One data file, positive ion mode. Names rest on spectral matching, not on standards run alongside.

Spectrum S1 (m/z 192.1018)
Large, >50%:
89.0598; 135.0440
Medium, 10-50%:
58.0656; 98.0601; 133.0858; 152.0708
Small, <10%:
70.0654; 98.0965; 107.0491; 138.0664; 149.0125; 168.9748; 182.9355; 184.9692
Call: The ion is C11H14NO2+. Retention 8.7 min.

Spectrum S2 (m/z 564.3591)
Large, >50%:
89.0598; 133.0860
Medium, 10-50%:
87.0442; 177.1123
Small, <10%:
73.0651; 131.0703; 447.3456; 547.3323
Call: Main product ions: 133.0860 C6H13O3+, 89.0598 C4H9O2+. [M+NH4]+, C24H50O13, OCCOCCOCCOCCOCCOCCOCCOCCOCCOCCOCCOCCO, dodecaethylene glycol [level 2]. Retention 2.0 min.

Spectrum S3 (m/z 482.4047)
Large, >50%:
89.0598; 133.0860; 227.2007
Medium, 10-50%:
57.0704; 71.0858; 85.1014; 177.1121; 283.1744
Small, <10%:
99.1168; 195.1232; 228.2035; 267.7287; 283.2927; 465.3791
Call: C25H56NO7+; most likely C25H52O7 as [M+NH4]+. No structure assigned. Class: Organooxygen compounds. Retention 2.7 min.
Structure candidates for C25H52O7 [M+NH4]+, most likely first: CCCCCCCCCCCCCOCCOCCOCCOCCOCCOCCO: 0.30; CC(C)CCCCCCCCCCOCCOCCOCCOCCOCCOCCO: 0.09; something else: 0.61

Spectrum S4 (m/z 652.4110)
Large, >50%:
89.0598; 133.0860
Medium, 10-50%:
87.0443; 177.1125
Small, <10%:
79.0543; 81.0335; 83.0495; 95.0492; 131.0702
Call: Fragment formulas: 133.0860 C6H13O3+, 89.0598 C4H9O2+. Tentative: HO-PEG14-OH (C28H58O15, [M+NH4]+), C(COCCOCCOCCOCCOCCOCCOCCOCCOCCOCCO)OCCOCCOCCO, or a close isomer. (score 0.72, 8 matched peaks). Retention 2.0 min.

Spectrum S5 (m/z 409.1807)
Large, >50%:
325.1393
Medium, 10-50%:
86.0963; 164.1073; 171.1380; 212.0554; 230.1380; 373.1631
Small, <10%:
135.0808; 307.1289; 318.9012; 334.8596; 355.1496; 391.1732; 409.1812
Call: Main product ions: 325.1393 C15H21N2O6+, 86.0963 C5H12N+. C16H29N2O10+; most likely C16H28N2O10 as [M+H]+. No structure assigned. Class: Carboxylic acids and derivatives. Retention 0.4 min.
Structure candidates for C16H28N2O10 [M+H]+, most likely first: N-(1-deoxyfructos-1-yl)-isoleucyl-aspartate, CCC(C)C(NCC1(O)OCC(O)C(O)C1O)C(=O)NC(CC(=O)O)C(=O)O: 0.24; CC(C)CC(NCC(=O)C(O)C(O)C(O)CO)C(=O)NC(CC(=O)O)C(=O)O (in silico): 0.04; something else: 0.72

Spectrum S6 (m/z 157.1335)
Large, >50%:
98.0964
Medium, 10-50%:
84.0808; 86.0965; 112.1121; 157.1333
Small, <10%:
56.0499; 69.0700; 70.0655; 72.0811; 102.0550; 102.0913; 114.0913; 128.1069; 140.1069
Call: C8H17N2O+; most likely C8H16N2O as [M+H]+. No structure assigned. Retention 2.7 min.

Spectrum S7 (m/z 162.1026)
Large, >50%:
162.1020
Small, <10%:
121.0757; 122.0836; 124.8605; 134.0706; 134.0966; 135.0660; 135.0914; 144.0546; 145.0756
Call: Best ion formula, uncertain: C9H12N3+. Retention 2.7 min.

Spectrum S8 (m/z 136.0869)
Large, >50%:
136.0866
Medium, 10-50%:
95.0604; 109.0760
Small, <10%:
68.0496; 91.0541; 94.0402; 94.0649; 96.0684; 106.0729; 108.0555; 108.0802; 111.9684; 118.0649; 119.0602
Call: Fragments: 119.0602 C7H7N2+, 109.0760 C6H9N2+, 108.0555 C5H6N3+, 95.0604 C5H7N2+, 94.0649 C6H8N+, 68.0496 C4H6N+. The ion is C7H10N3+. Retention 2.5 min.

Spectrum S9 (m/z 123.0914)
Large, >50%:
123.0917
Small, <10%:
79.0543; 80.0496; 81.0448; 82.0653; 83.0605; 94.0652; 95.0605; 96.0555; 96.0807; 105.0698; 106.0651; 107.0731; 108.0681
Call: The ion is C7H11N2+. Retention 2.8 min.

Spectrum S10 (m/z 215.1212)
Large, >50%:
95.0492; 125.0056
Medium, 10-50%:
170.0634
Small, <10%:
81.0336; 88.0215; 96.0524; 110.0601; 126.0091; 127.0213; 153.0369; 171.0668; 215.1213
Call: C10H19N2OS+; most likely C10H18N2OS as [M+H]+. No structure assigned. Retention 6.2 min.
Structure candidates for C10H18N2OS [M+H]+, most likely first: CN(C)Cc1ccc(CSCCN)o1: 0.30; something else: 0.70

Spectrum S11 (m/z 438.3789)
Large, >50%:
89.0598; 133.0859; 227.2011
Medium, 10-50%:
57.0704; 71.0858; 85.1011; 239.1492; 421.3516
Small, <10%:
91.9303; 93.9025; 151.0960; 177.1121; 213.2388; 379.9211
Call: C23H52NO6+; most likely C23H48O6 as [M+NH4]+. No structure assigned. Class: Organooxygen compounds. Retention 2.7 min.
Structure candidates for C23H48O6 [M+NH4]+, most likely first: 2-[2-[2-[2-(2-tridecoxyethoxy)ethoxy]ethoxy]ethoxy]ethanol, CCCCCCCCCCCCCOCCOCCOCCOCCOCCO: 0.30; something else: 0.70

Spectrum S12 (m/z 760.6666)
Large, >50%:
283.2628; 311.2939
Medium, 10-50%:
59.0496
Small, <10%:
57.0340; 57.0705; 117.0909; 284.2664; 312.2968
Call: Main product ions: 311.2939 C20H39O2+, 283.2628 C18H35O2+, 59.0496 C3H7O+. C44H90NO8+; most likely C44H86O8 as [M+NH4]+. No structure assigned. Retention 2.7 min.
Structure candidates for C44H86O8 [M+NH4]+, most likely first: CCCCCCCCCCCCCCCCCC(=O)OCCOCCOCCOCCOCCOC(=O)CCCCCCCCCCCCCCC: 0.60; something else: 0.40

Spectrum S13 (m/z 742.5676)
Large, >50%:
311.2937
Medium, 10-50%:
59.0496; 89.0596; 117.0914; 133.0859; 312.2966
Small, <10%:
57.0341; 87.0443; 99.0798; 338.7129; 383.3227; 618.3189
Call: Peaks explained: 311.2937 C20H39O2+, 89.0596 C4H9O2+, 59.0496 C3H7O+. C38H80NO12+; most likely C38H76O12 as [M+NH4]+. No structure assigned. Retention 2.9 min.
Structure candidates for C38H76O12 [M+NH4]+, most likely first: CCCCCCCCCCCCCCCCCC(=O)OCCOCCOCCOCCOCCOCCOCCOCCOCCOCCO: 0.51; something else: 0.49

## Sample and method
MS platform: Q Exactive
Study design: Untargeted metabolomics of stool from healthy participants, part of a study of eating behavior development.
Run type: blank
Method: C18 RP-UHPLC, Q Exactive, positive mode
Project: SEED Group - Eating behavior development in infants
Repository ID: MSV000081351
